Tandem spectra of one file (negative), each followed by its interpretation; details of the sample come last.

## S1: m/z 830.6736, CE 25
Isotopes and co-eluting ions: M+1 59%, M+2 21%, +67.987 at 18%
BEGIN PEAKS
82.9808, 2%;
85.0284, 2%;
89.0233, 21%;
95.0129, 2%;
101.0232, 23%;
113.0233, 11%;
119.0338, 12%;
136.8466, 2%;
143.0341, 6% <C6H7O4->;
144.9068, 2%;
161.0446, 5% <C6H9O5->;
179.0552, 6% <C6H11O6->;
279.2328, 24% <C18H31O2->;
281.2486, 4%;
283.2669, 10%;
301.2124, 7%;
327.2325, 5% <C22H31O2->;
622.6144, 21% <C40H80NO3->;
762.4852, 2%;
770.5709, 15%;
784.6671, 100% <C46H90NO8->;
784.8359, 3%
END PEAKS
Ion formula C47H92NO10-; adduct and structure open. Retention 761 s.

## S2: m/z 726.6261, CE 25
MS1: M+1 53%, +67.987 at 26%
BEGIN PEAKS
112.9843, 2%;
197.2290, 1%;
279.2340, 2%;
281.2482, 3%;
282.2427, 2%;
301.2005, 2%;
301.2360, 3%;
382.3667, 2%;
383.3525, 10% <C24H47O3->;
426.3947, 4% <C26H52NO3->;
438.3948, 5% <C27H52NO3->;
511.5900, 1%;
680.6200, 100% <C42H82NO5->
END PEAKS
Ion formula C43H84NO7-; adduct and structure open. Retention 773 s.

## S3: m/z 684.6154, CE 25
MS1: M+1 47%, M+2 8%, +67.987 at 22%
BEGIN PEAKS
112.9841, 2%;
267.2312, 8%;
301.2215, 8%;
338.3411, 2%;
339.3265, 10% <C22H43O2->;
380.3492, 2%;
382.3697, 15% <C24H48NO2->;
394.3688, 13% <C25H48NO2->;
497.0630, 2%;
516.4089, 2%;
572.5791, 2%;
594.7599, 2%;
602.5896, 4%;
606.5844, 4%;
620.5994, 3%;
638.6101, 100% <C40H80NO4->;
670.5234, 2%
END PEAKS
Ion formula C41H82NO6-; adduct and structure open. Retention 768 s.

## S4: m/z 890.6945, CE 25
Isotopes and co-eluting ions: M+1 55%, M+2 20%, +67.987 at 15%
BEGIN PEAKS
89.0232, 22%;
101.0231, 19%;
109.9876, 3%;
113.0233, 9%;
119.0340, 14% <C4H7O4->;
131.0339, 4%;
161.0439, 4%;
179.0549, 8%;
252.8590, 4%;
301.2245, 7%;
383.3546, 6%;
410.3618, 4%;
438.3951, 49% <C27H52NO3->;
664.6259, 7% <C42H82NO4->;
682.6274, 8%;
843.5424, 4%;
844.6885, 100% <C48H94NO10->
END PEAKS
Ion formula C49H96NO12-; adduct and structure open. Retention 762 s.

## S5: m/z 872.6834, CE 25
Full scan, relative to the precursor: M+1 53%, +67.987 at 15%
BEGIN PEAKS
89.0233, 19%;
91.8592, 1%;
101.0234, 16% <C4H5O3->;
113.0233, 9%;
119.0339, 8% <C4H7O4->;
131.0337, 2%;
143.0340, 3%;
149.0452, 2%;
161.0445, 3%;
179.0553, 6% <C6H11O6->;
239.2390, 1%;
280.2644, 3%;
337.3463, 2%;
367.3600, 2%;
383.3531, 3%;
408.3830, 4%;
646.6151, 38% <C42H80NO3->;
664.6258, 7% <C42H82NO4->;
826.6779, 100% <C48H92NO9->
END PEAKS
Ion formula C49H94NO11-; adduct and structure open. Retention 791 s.

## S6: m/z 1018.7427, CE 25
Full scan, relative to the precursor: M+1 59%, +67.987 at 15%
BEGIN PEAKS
85.0283, 3%;
89.0234, 20% <C3H5O3->;
95.0126, 2%;
101.0233, 19%;
108.0816, 5% <C7H10N->;
110.9514, 2%;
113.0232, 14%;
119.0340, 10% <C4H7O4->;
131.0343, 4% <C5H7O4->;
143.0343, 8% <C6H7O4->;
161.0447, 11% <C6H9O5->;
179.0551, 16% <C6H11O6->;
301.2326, 9%;
367.3593, 2%;
393.7108, 3%;
417.0147, 2%;
648.6301, 18% <C42H82NO3->;
792.6707, 10% <C48H90NO7->;
810.6808, 15% <C48H92NO8->;
972.7375, 100% <C54H102NO13->
END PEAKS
Ion formula C55H104NO15-; adduct and structure open. Retention 776 s.

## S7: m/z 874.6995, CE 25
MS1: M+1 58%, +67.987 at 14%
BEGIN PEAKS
89.0232, 37%;
101.0234, 32% <C4H5O3->;
112.9848, 4%;
113.0236, 20% <C5H5O3->;
119.0341, 19% <C4H7O4->;
143.0342, 6% <C6H7O4->;
161.0451, 5% <C6H9O5->;
179.0548, 17%;
279.2329, 4% <C18H31O2->;
301.2297, 7%;
303.2324, 38% <C20H31O2->;
327.2318, 5% <C22H31O2->;
367.3569, 7% <C24H47O2->;
379.4393, 3%;
422.4013, 29%;
520.3789, 4%;
546.6495, 3%;
666.6408, 45% <C42H84NO4->;
806.6080, 21%;
814.6836, 10%;
828.6937, 100% <C48H94NO9->;
828.8708, 4%
END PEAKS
Ion formula C49H96NO11-; adduct and structure open. Retention 773 s.

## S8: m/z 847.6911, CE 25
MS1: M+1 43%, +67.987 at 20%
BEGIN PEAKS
78.9578, 3%;
168.0423, 9% <C4H11NO4P->;
787.6691, 100% <C45H92N2O6P->
END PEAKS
[M+HCOO]- of SM 41:0;O2, C46H95N2O6P. Retention 774 s.

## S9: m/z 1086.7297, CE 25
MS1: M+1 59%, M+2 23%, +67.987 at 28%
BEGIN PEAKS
112.9846, 100% <C2H2NaO4->;
113.0234, 3%;
115.0449, 3%;
117.1420, 3%;
119.0330, 3%;
144.9123, 4%;
161.0437, 3%;
179.0531, 3%;
229.1630, 4%;
243.0479, 4%;
648.9227, 3%;
791.0435, 3%;
792.6785, 4%;
810.6766, 5%;
972.7393, 42%;
994.7132, 7%
END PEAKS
Ion formula C56H105NNaO17-; adduct and structure open. Another ion of the same compound would help confirm this. Retention 778 s.

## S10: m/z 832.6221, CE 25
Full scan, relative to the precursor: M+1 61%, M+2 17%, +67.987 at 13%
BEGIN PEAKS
78.9576, 2%;
140.0114, 2%;
144.9008, 2%;
168.0416, 5%;
196.0378, 3%;
259.2432, 7% <C19H31->;
279.2337, 2%;
281.2485, 12% <C18H33O2->;
283.2645, 4% <C18H35O2->;
301.2090, 4%;
301.2447, 3%;
303.2327, 100% <C20H31O2->;
528.3801, 5%;
546.3076, 2%;
546.3923, 14% <C29H57NO6P->;
695.4095, 2%;
772.6452, 40%;
786.6663, 3%;
813.9979, 2%;
832.6307, 29% <C49H87NO7P- precursor>
END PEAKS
Likely formula C49H88NO7P ([M-H]-, ion C49H87NO7P-). Likely class: Glycerophospholipids. Retention 767 s.

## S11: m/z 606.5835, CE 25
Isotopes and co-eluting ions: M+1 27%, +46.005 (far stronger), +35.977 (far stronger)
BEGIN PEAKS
223.2063, 5% <C15H27O->;
237.2223, 6% <C16H29O->;
249.2224, 5% <C17H29O->;
263.2379, 5% <C18H31O->;
266.2492, 1%;
298.2751, 1%;
307.3006, 4% <C21H39O->;
321.3159, 4% <C22H41O->;
324.3269, 5% <C21H42NO->;
325.3093, 3%;
338.3423, 5% <C22H44NO->;
339.3268, 4% <C22H43O2->;
350.3426, 21% <C23H44NO->;
364.3581, 23% <C24H46NO->;
366.3368, 4% <C23H44NO2->;
378.3730, 1% <C25H48NO->;
380.3529, 3% <C24H46NO2->;
558.5619, 5% <C38H72NO->;
574.5576, 7% <C38H72NO2->;
576.4688, 1%;
576.5716, 14% <C38H74NO2->;
606.5836, 100% <C39H76NO3- precursor>
END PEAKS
Likely formula C39H77NO3 ([M-H]-, ion C39H76NO3-). Retention 771 s.

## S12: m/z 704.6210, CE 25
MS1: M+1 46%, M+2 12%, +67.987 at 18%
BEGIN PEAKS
125.1088, 3%;
152.0197, 3%;
402.3725, 5%;
404.3896, 9% <C27H50NO->;
454.0996, 4%;
486.4632, 4%;
566.6635, 4%;
628.6005, 6%;
658.6152, 100% <C43H80NO3->;
668.6164, 10%
END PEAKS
Ion formula C44H82NO5-; adduct and structure open. Retention 773 s.

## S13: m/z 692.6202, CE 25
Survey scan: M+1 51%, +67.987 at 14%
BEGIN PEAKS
239.2358, 1%;
261.2805, 1%;
262.8977, 1%;
270.0551, 1%;
301.2195, 4%;
363.3250, 2%;
388.3585, 11% <C26H46NO->;
404.3530, 2%;
598.5914, 3%;
601.5305, 1%;
614.5863, 5% <C41H76NO2->;
646.6153, 100% <C42H80NO3->
END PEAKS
Ion formula C43H82NO5-; adduct and structure open. Retention 764 s.

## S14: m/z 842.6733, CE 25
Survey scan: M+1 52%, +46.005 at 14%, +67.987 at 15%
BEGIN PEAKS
85.0284, 2%;
87.0075, 1%;
89.0233, 20%;
95.0125, 2%;
101.0233, 23% <C4H5O3->;
113.0233, 11%;
115.9198, 2%;
119.0339, 12% <C4H7O4->;
131.0341, 2%;
143.0343, 4% <C6H7O4->;
149.0442, 1%;
161.0449, 5% <C6H9O5->;
179.0555, 7% <C6H11O6->;
199.1641, 1%;
237.2228, 1%;
301.2378, 1%;
353.3434, 4%;
378.3751, 3%;
604.6044, 2%;
616.6006, 1%;
634.6149, 55% <C41H80NO3->;
796.6674, 100% <C47H90NO8->
END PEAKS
Ion formula C48H92NO10-; adduct and structure open. Retention 775 s.

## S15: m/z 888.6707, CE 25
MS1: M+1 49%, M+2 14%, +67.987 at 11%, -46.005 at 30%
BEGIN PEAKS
92.0711, 3%;
168.0417, 2%;
224.0680, 1%;
253.2166, 2%;
255.2314, 2%;
281.2484, 100% <C18H33O2->;
283.2633, 2%;
337.3121, 5%;
339.3267, 31% <C22H43O2->;
365.3436, 2%;
488.3165, 1%;
546.3954, 1%;
564.4050, 6%;
828.6494, 72% <C47H91NO8P->
END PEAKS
Lipid: PC 18:1_22:0 (C48H94NO8P, [M+HCOO]-). Retention 781 s.

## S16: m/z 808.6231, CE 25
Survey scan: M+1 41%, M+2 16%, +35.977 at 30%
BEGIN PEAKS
110.9403, 5%;
229.9684, 5%;
250.1278, 4%;
259.2420, 6% <C19H31->;
279.2325, 100% <C18H31O2->;
303.2330, 100% <C20H31O2->;
361.3093, 7%;
364.7701, 5%;
522.3920, 14% <C27H57NO6P->;
528.3856, 5%;
546.3936, 9% <C29H57NO6P->;
808.6251, 77% <C47H87NO7P- precursor>
END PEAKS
Likely formula C47H88NO7P ([M-H]-, ion C47H87NO7P-). Retention 782 s.

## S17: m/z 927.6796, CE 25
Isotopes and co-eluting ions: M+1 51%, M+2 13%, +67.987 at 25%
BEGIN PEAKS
99.0076, 2%;
112.9846, 100% <C2H2NaO4->;
168.0428, 1%;
301.2328, 2%;
799.6710, 23% <C46H92N2O6P->;
881.5906, 4%
END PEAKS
Ion formula C49H97N2NaO10P-; adduct and structure open. Another ion of the same compound would help confirm this. Retention 789 s.

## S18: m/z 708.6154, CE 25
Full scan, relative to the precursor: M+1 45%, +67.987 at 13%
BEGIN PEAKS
75.0076, 4%;
85.8813, 2%;
134.0256, 2%;
267.2335, 6% <C17H31O2->;
301.2093, 7%;
301.2494, 5%;
408.3858, 4%;
614.5850, 4%;
644.5988, 4%;
662.6102, 100% <C42H80NO4->
END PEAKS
Ion formula C43H82NO6-; adduct and structure open. Retention 779 s.

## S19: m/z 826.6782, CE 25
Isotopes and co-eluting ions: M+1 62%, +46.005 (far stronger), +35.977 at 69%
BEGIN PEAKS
85.0278, 2%;
87.0071, 2%;
89.0233, 35%;
101.0234, 38% <C4H5O3->;
113.0234, 17% <C5H5O3->;
119.0340, 17% <C4H7O4->;
131.0337, 3%;
143.0341, 6% <C6H7O4->;
149.0442, 3%;
161.0448, 5% <C6H9O5->;
179.0555, 10% <C6H11O6->;
239.2370, 2%;
280.2642, 7% <C18H34NO->;
303.2312, 3%;
308.2583, 2%;
337.3472, 5% <C23H45O->;
383.3522, 5% <C24H47O3->;
408.3841, 6% <C26H50NO2->;
646.6151, 71% <C42H80NO3->;
664.6263, 13%;
766.5386, 2%;
826.6786, 100% <C48H92NO9- precursor>
END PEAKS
Likely formula C48H93NO9 ([M-H]-, ion C48H92NO9-). Retention 785 s.

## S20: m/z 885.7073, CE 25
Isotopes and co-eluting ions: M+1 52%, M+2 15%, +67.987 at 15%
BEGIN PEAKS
78.9578, 3%;
168.0421, 8% <C4H11NO4P->;
301.2425, 1%;
303.2321, 1%;
825.6860, 100% <C48H94N2O6P->
END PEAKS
Fragments are those of a sphingomyelin. Mass fits SM 44:2;O2, C49H97N2O6P, as [M+HCOO]-. Sum composition; the individual chains are not resolved. Retention 778 s.

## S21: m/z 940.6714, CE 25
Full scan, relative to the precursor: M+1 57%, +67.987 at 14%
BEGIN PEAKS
112.9846, 100% <C2H2NaO4->;
646.6154, 2%;
826.6790, 9% <C48H92NO9->;
848.6589, 8%
END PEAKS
Ion formula C50H95NNaO13-; adduct and structure open. Another ion of the same compound would help confirm this. Retention 788 s.

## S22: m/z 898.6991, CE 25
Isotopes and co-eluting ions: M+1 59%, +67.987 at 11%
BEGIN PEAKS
89.0232, 25%;
101.0232, 15%;
112.9846, 5%;
113.0232, 9%;
119.0339, 14%;
143.0342, 4% <C6H7O4->;
161.0445, 3%;
179.0550, 7% <C6H11O6->;
199.0912, 3%;
301.2011, 4% <C16H29O5->;
301.2346, 7%;
344.7917, 3%;
353.8607, 3%;
672.6304, 39% <C44H82NO3->;
690.6384, 7% <C44H84NO4->;
691.5167, 4%;
852.6932, 100% <C50H94NO9->
END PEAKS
Ion formula C51H96NO11-; adduct and structure open. Likely class: Sphingolipids. Retention 781 s.

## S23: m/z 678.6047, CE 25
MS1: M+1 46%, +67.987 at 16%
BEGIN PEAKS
158.1452, 1%;
235.2062, 4% <C16H27O->;
261.2220, 4%;
335.3316, 3%;
352.3585, 3%;
353.3429, 3%;
378.3739, 13% <C25H48NO->;
394.3686, 3%;
584.5815, 2%;
600.5722, 3%;
602.5876, 6% <C40H76NO2->;
632.5991, 100% <C41H78NO3->
END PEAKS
Ion formula C42H80NO5-; adduct and structure open. Retention 775 s.

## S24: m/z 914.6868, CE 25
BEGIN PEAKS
90.0719, 2%;
94.9626, 2%;
110.9343, 3%;
112.9844, 8%;
161.9799, 3%;
168.0435, 2%;
255.2327, 3%;
279.8485, 2%;
281.2131, 5%;
281.2484, 100% <C18H33O2->;
301.2076, 7%;
337.3077, 3%;
365.3426, 37% <C24H45O2->;
590.4166, 5%;
681.4840, 2%;
773.3680, 2%;
854.6655, 68% <C49H93NO8P->;
854.8524, 4%
END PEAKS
Level 3: PC 18:1_24:1 | C50H96NO8P | [M+HCOO]-. Retention 776 s.

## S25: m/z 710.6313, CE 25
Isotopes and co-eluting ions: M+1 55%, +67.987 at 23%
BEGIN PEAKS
166.1529, 1%;
255.2326, 2%;
267.2332, 9% <C17H31O2->;
301.2165, 1%;
364.3588, 2%;
365.3419, 10% <C24H45O2->;
390.3720, 1%;
406.3704, 3%;
408.3851, 15% <C26H50NO2->;
420.3852, 14% <C27H50NO2->;
616.6005, 1%;
628.6008, 4%;
632.5994, 1%;
646.6150, 2%;
664.6253, 100% <C42H82NO4->;
664.7604, 1%
END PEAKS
Ion formula C43H84NO6-; adduct and structure open. Likely class: Sphingolipids. Retention 765 s.

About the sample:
Source: Mus musculus
Acquired on: Thermo Q Exactive Plus Orbitrap
Time: 3 h NAC
Material: liver
Genotype: wild type
Method: negative mode, reversed phase C18
Treatment: 24 h fasting then N-acetylcysteine
Sample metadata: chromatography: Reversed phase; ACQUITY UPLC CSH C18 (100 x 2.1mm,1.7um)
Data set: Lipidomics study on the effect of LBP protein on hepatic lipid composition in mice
